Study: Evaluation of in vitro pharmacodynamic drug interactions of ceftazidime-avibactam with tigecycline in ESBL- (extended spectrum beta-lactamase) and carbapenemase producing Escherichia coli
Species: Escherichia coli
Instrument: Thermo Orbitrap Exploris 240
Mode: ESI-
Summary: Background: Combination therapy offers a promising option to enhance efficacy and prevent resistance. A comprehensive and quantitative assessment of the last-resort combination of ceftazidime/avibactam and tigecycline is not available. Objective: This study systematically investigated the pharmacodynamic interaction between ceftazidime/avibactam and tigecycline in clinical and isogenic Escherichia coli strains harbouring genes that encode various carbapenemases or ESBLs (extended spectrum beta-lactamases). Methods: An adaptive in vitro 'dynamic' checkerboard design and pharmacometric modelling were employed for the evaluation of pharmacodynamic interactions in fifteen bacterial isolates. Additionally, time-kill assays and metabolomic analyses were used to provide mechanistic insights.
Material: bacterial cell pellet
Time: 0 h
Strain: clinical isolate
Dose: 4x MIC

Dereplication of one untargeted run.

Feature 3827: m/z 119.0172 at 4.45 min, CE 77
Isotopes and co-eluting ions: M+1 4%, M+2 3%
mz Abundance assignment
46.0194 0.062
59.9675 0.081
60.9752 0.156 CHOS- loss of C3H6O
76.9702 0.619 CHO2S- loss of C3H6
101.0067 0.158 C4H5OS- loss of H2O
119.0172 1.000 C4H7O2S- precursor
Call: Ion formula probably C4H7O2S-. Likely class: Sulfonyls.

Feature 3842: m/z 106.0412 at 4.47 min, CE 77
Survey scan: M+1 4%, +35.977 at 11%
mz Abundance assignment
41.0146 0.509
51.9037 0.049
65.0148 0.180 C3HN2- loss of C2H3N
106.0413 1.000 C5H4N3- precursor
Call: C5H4N3-; most likely C5H5N3 as [M-H]-. No structure assigned.

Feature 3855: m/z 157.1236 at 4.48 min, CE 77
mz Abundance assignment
59.0139 1.000 C2H3O2- loss of C7H14
112.9228 0.117
152.8901 0.098
157.1236 0.574 C9H17O2- precursor
Call: C9H17O2-; most likely C9H18O2 as [M-H]-. No structure assigned.
Possible structures for C9H18O2 [M-H]- (probability): Heptyl acetate, CCCCCCCOC(C)=O, p=0.28; not listed, p=0.72

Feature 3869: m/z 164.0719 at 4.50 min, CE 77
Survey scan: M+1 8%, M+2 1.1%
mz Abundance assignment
59.9219 0.166
72.0094 0.469 C2H2NO2- loss of C7H8
80.0822 0.129
89.0243 0.113
95.1063 0.131
103.0558 0.171 C8H7- loss of CH3NO2
146.9457 0.125
147.0453 1.000 C9H7O2- loss of NH3
164.0717 0.471 C9H10NO2- precursor
Call: Phenylalanine, NC(Cc1ccccc1)C(=O)O; C9H11NO2, [M-H]-. No standard was run. Likely class: Carboxylic acids and derivatives.
Possible structures for C9H11NO2 [M-H]- (probability): Phenylalanine, NC(Cc1ccccc1)C(=O)O, p=0.93; not listed, p=0.07

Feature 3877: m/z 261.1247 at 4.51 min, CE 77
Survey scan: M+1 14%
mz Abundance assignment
69.0488 0.123
91.0557 0.210 C7H7-
113.0723 1.000 C5H9N2O-
147.0465 0.258
201.1919 0.168
261.1256 0.560 C14H17N2O3- precursor
Call: The ion is C14H17N2O3-. Likely class: Carboxylic acids and derivatives.

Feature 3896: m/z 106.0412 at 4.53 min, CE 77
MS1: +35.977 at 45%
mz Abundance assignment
41.0145 0.676
64.0195 0.128 C4H2N- loss of CH2N2
65.0149 0.114 C3HN2- loss of C2H3N
106.0412 1.000 C5H4N3- precursor
Call: C5H4N3-; most likely C5H5N3 as [M-H]-. No structure assigned.
Possible structures for C5H5N3 [M-H]- (probability): 5-ethynyl-1H-imidazol-2-amine, C#Cc1cnc(N)[nH]1, p=0.11; CC(CC#N)=NC#N (in silico), p=0.04; not listed, p=0.85

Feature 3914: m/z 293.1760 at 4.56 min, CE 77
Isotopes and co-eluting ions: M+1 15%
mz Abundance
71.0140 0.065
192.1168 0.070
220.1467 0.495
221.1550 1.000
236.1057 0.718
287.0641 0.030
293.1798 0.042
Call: Unassigned.

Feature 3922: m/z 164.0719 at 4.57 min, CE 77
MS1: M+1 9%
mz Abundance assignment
72.0091 0.313 C2H2NO2- loss of C7H8
74.0320 0.090
111.0714 0.115
138.1371 0.104
147.0456 1.000 C9H7O2- loss of NH3
164.0718 0.746 C9H10NO2- precursor
Call: C9H10NO2-; most likely C9H11NO2 as [M-H]-. No structure assigned.
Possible structures for C9H11NO2 [M-H]- (probability): Phenylalanine, NC(Cc1ccccc1)C(=O)O, p=0.36; not listed, p=0.64

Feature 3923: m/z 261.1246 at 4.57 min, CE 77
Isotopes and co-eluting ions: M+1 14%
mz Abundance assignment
91.0553 0.233 C7H7-
113.0723 1.000 C5H9N2O-
133.0903 0.145 C9H11N-•
147.0460 0.293 C9H7O2-
261.1233 0.694 C14H17N2O3- precursor
Call: The ion is C14H17N2O3-. Likely class: Carboxylic acids and derivatives.

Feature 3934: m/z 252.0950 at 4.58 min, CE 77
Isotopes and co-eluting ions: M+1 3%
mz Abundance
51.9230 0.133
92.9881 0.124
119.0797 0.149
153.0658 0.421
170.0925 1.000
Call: No confident match or formula.

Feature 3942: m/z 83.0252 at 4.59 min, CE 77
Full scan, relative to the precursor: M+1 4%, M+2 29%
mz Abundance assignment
40.0067 0.078
40.0195 0.068 C2H2N- loss of HNCO
41.0146 0.433
74.0949 0.065
83.0252 1.000 C3H3N2O- precursor
Call: C3H3N2O-; most likely C3H4N2O as [M-H]-. No structure assigned.
Possible structures for C3H4N2O [M-H]- (probability): N-cyanoacetamide, CC(=O)NC#N, p=0.20; not listed, p=0.80

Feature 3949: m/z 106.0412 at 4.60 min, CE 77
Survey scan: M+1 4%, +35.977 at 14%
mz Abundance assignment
41.0146 1.000
64.0071 0.038
64.0193 0.093 C4H2N- loss of CH2N2
65.0145 0.140 C3HN2- loss of C2H3N
106.0413 0.997 C5H4N3- precursor
Call: C5H4N3-; most likely C5H5N3 as [M-H]-. No structure assigned.
Possible structures for C5H5N3 [M-H]- (probability): 5-ethynyl-1H-imidazol-2-amine, C#Cc1cnc(N)[nH]1, p=0.11; CC(CC#N)=NC#N (in silico), p=0.04; not listed, p=0.85

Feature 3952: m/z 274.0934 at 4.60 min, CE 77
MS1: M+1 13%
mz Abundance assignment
71.0142 0.467 C3H3O2-
87.0088 0.358 C3H3O3-
89.0247 1.000 C3H5O3-
219.1216 0.344
225.7790 0.295
267.7938 0.305
Call: The ion is C11H16NO7-.
Possible structures for C11H17NO7 [M-H]- (probability): CC(O)=NC1C2OCC(O2)C(O)C1OC(C)C(=O)O, p=0.42; (5-acetamido-3,4,6-trihydroxyoxan-2-yl)methyl prop-2-enoate, C=CC(=O)OCC1OC(O)C(NC(C)=O)C(O)C1O, p=0.05; not listed, p=0.53

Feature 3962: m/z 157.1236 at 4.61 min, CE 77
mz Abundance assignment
54.9254 0.117
59.0139 1.000 C2H3O2- loss of C7H14
136.9900 0.114
157.1239 0.418 C9H17O2- precursor
Call: C9H17O2-; most likely C9H18O2 as [M-H]-. No structure assigned.
Possible structures for C9H18O2 [M-H]- (probability): Heptyl acetate, CCCCCCCOC(C)=O, p=0.28; not listed, p=0.72

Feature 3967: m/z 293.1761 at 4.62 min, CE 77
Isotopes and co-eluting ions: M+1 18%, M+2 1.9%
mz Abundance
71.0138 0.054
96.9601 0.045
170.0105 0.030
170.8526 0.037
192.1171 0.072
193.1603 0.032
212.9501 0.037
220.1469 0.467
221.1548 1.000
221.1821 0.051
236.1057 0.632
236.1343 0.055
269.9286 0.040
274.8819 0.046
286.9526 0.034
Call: No confident match or formula.

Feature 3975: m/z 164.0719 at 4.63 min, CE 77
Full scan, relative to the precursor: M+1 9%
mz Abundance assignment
72.0094 0.378 C2H2NO2- loss of C7H8
103.0554 0.118 C8H7- loss of CH3NO2
147.0453 1.000 C9H7O2- loss of NH3
164.0724 0.389 C9H10NO2- precursor
Call: Phenylalanine, NC(Cc1ccccc1)C(=O)O; C9H11NO2, [M-H]-. No standard was run. Likely class: Carboxylic acids and derivatives.
Possible structures for C9H11NO2 [M-H]- (probability): Phenylalanine, NC(Cc1ccccc1)C(=O)O, p=0.97; not listed, p=0.03

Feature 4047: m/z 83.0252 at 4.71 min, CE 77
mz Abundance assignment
40.0069 0.063
41.0146 0.360
41.9986 0.085 CNO- loss of C2H3N
52.0096 0.058
68.0019 0.074 C2N2O-•
83.0252 1.000 C3H3N2O- precursor
Call: C3H3N2O-; most likely C3H4N2O as [M-H]-. No structure assigned.
Possible structures for C3H4N2O [M-H]- (probability): N-cyanoacetamide, CC(=O)NC#N, p=0.43; not listed, p=0.57

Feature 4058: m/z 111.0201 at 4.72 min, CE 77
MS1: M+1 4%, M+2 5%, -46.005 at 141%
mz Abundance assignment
41.9986 1.000 CNO- loss of C3H3NO
49.0003 0.082
74.9806 0.074
84.9878 0.073
86.0138 0.072
102.9361 0.082
111.0201 0.569 C4H3N2O2- precursor
Call: The ion is C4H3N2O2-.

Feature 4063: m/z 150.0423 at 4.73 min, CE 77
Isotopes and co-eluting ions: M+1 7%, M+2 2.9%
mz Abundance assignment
41.0147 0.050
64.8944 0.042
65.9985 0.045
66.0098 0.297
107.0365 0.076 C4H3N4- loss of HNCO
108.0208 0.222 C4H2N3O- loss of CH2N2
126.0315 0.100
133.0158 1.000
150.0426 0.401 C5H4N5O- precursor
Call: C5H5N5O, seen as [M-H]-. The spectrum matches guanine, n1c(N)[nH]c2nc[nH]c2c1=O (MSI level 2). Belongs to Organoheterocyclic compounds > Imidazopyrimidines.

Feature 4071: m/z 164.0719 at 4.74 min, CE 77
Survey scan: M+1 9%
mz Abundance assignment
43.9644 0.063
72.0091 0.546 C2H2NO2- loss of C7H8
91.0554 0.098 C7H7- loss of C2H3NO2
103.0559 0.135 C8H7- loss of CH3NO2
121.9048 0.077
147.0452 1.000 C9H7O2- loss of NH3
154.0827 0.068
164.0721 0.597 C9H10NO2- precursor
Call: Phenylalanine, NC(Cc1ccccc1)C(=O)O; C9H11NO2, [M-H]-. No standard was run. Likely class: Carboxylic acids and derivatives.
Possible structures for C9H11NO2 [M-H]- (probability): Phenylalanine, NC(Cc1ccccc1)C(=O)O, p=0.96; not listed, p=0.04
